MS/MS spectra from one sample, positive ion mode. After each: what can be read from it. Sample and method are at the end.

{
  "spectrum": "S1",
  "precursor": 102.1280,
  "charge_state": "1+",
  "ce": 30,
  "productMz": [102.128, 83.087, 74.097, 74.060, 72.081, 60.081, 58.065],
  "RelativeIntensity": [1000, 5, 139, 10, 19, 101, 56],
  "ion": ["C6H16N+ (precursor)", "", "C4H12N+", "", "C4H10N+", "C3H10N+", "C3H8N+"]
}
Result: Composition C6H16N+; not identified further. Estimated probability 1.00. Eluted at 740 s.

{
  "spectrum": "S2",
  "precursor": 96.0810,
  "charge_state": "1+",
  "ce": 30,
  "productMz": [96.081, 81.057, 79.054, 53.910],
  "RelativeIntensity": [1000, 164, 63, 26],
  "ion": ["C6H10N+ (precursor)", "", "C6H7+", ""]
}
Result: Composition C6H10N+; not identified further. Estimated probability 1.00. Eluted at 740 s.

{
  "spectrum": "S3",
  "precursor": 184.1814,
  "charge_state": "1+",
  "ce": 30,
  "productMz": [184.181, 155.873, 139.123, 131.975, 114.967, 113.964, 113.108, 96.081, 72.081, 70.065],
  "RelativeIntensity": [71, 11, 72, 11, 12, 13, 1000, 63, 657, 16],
  "ion": ["C10H22N3+ (precursor)", "", "C8H15N2+", "", "", "", "C6H13N2+", "C6H10N+", "C4H10N+", ""]
}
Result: Composition C10H22N3+; not identified further. Estimated probability 1.00. Eluted at 741 s.

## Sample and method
Organism: Homo sapiens
Acquired on: Thermo Q Exactive Plus Orbitrap
Time: time point 2
Method: HILIC, positive mode
Material: jejunum lumen supernatant
This injection: factor: Time point 2
Project: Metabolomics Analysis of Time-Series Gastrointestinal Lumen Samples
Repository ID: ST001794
